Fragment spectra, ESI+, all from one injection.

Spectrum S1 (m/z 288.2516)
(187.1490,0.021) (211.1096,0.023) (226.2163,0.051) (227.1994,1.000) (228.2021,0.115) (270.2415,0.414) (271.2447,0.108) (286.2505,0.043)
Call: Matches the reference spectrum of Lauryl diethanolamide. Formula C16H33NO3, ion [M+H]+, structure C(CCCCCC)CCCCC(=O)N(CCO)CCO. The spectrum does not place double bonds or branches. Observed at 350 s.
Assigned peaks: 270.2415 = C16H32NO2+ loss of H2O; 227.1994 = C14H27O2+ loss of C2H7NO; 226.2163 = C14H28NO+ loss of C2H6O2

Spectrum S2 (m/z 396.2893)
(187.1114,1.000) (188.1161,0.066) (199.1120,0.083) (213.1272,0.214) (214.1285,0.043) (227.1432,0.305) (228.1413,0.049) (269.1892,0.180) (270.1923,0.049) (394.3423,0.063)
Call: The ion is C26H38NO2+. Observed at 438 s.
Assigned peaks: 269.1892 = C19H25O+; 227.1432 = C16H19O+; 213.1272 = C15H17O+; 199.1120 = C14H15O+; 187.1114 = C13H15O+

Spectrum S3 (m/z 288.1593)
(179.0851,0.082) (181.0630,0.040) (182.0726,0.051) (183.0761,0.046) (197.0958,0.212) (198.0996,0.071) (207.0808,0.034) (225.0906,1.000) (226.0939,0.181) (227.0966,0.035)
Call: Likely formula C17H18O3 ([M+NH4]+, ion C17H22NO3+). Observed at 168 s.
Assigned peaks: 225.0906 = C15H13O2+ loss of C2H9NO; 197.0958 = C14H13O+ loss of C3H9NO2; 179.0851 = C14H11+

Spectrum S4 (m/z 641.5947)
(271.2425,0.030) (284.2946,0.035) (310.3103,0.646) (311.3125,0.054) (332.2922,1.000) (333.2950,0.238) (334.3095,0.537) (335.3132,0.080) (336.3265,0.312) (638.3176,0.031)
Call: The ion is C40H78N2NaO2+. Observed at 531 s.
Assigned peaks: 336.3265 = C22H42NO+; 334.3095 = C22H40NO+; 332.2922 = C20H39NNaO+; 310.3103 = C20H40NO+

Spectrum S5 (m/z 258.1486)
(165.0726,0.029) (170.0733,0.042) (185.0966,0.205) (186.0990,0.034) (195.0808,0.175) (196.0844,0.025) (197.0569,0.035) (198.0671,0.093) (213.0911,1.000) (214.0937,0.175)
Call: The ion is C16H20NO2+. Observed at 186 s.
Assigned peaks: 213.0911 = C14H13O2+ loss of C2H7N; 195.0808 = C14H11O+ loss of C2H9NO; 185.0966 = C13H13O+ loss of C3H7NO

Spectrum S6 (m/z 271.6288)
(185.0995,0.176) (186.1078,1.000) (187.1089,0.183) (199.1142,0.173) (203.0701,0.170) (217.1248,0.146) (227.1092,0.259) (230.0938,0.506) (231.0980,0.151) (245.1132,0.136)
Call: Not annotated. Observed at 166 s.

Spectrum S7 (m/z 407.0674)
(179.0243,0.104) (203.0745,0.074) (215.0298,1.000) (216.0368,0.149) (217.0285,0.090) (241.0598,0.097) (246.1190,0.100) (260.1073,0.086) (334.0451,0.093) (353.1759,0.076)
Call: Formula C19H13F3N2O3S ([M+H]+), rings plus double bonds: 13. No structure assigned. Observed at 142 s.
Assigned peaks: 260.1073 = C18H14NO+

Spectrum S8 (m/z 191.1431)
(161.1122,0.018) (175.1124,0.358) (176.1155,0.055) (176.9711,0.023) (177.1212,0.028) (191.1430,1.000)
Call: Likely formula C13H18O ([M+H]+, ion C13H19O+). Observed at 446 s.
Assigned peaks: 191.1430 = precursor; 175.1124 = C12H15O+ loss of CH4
Possible structures for C13H18O [M+H]+ (probability): 1-(4-pentylphenyl)ethanone, CCCCCc1ccc(C(C)=O)cc1 31%; none of these 69%

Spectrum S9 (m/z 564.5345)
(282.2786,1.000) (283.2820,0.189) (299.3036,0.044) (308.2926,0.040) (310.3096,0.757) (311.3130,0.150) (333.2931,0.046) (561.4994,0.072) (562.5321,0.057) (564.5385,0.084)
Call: The ion is C36H70NO3+. Observed at 719 s.
Assigned peaks: 564.5385 = precursor; 310.3096 = C20H40NO+; 282.2786 = C18H36NO+

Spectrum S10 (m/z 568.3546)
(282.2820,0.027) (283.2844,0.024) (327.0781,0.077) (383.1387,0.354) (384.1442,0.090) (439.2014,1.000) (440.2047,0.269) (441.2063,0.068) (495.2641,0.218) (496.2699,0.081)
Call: Likely formula C34H47O4P ([M+NH4]+, ion C34H51NO4P+). Class: Organic phosphoric acids and derivatives. Observed at 598 s.
Assigned peaks: 495.2641 = C30H40O4P+ loss of C4H11N; 439.2014 = C26H32O4P+; 383.1387 = C22H24O4P+; 327.0781 = C18H16O4P+
Possible structures for C34H47O4P [M+NH4]+ (probability): bis(2,4-ditert-butylphenyl) phenyl phosphate, CC(C)(C)c1ccc(OP(=O)(Oc2ccccc2)Oc2ccc(C(C)(C)C)cc2C(C)(C)C)c(C(C)(C)C)c1 10%; none of these 90%

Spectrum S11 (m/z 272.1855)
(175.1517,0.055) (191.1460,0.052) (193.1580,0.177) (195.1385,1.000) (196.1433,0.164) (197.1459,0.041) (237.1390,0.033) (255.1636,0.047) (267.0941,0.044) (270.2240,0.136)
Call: The ion is C14H26NO4+. Observed at 302 s.
Assigned peaks: 195.1385 = C12H19O2+ loss of C2H7NO2; 193.1580 = C13H21O+ loss of CH5NO3

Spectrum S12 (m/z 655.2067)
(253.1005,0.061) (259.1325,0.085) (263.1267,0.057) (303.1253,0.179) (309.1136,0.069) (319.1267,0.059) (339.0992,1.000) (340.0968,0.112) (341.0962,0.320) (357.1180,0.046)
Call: The ion is C30H42Cl2NaO10+. Observed at 273 s.
Assigned peaks: 340.0968 = C16H23Cl2NaO2+•; 319.1267 = C13H25ClNaO5+; 303.1253 = C14H26Cl2NaO+; 263.1267 = C15H19O4+; 259.1325 = C16H19O3+; 253.1005 = C20H13+

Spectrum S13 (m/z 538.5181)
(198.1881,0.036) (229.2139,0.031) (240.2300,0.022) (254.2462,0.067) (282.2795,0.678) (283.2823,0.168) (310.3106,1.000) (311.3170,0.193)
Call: Likely formula C34H67NO3 ([M+H]+, ion C34H68NO3+). Observed at 709 s.
Assigned peaks: 310.3106 = C20H40NO+; 282.2795 = C18H36NO+

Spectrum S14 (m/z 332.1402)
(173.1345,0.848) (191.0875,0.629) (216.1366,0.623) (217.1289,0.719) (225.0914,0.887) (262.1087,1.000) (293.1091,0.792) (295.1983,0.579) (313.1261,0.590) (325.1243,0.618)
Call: Unassigned. Observed at 251 s.

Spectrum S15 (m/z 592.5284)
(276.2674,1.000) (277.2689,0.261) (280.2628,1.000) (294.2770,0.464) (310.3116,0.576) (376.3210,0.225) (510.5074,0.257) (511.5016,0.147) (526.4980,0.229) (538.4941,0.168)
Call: The ion is C37H70NO4+. Observed at 639 s.
Assigned peaks: 526.4980 = C36H64NO+ loss of CH6O3; 376.3210 = C24H42NO2+; 310.3116 = C20H40NO+; 280.2628 = C18H34NO+; 276.2674 = C19H34N+

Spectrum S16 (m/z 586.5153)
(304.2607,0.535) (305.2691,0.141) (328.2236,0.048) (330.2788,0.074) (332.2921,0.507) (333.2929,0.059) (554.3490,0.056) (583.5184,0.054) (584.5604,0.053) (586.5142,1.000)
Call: The ion is C36H69NNaO3+. This ion alone may not settle the call. Observed at 716 s.
Assigned peaks: 586.5142 = precursor; 332.2921 = C20H39NNaO+; 304.2607 = C18H35NNaO+

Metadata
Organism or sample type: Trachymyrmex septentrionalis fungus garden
Mass spectrometer: maXis
Study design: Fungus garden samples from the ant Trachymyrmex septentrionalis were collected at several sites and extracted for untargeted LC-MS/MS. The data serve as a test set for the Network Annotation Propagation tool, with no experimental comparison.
Extract: dichloromethane/methanol
Material: fungus garden
Method: C18 reversed phase, ESI, maXis Q-TOF
Title: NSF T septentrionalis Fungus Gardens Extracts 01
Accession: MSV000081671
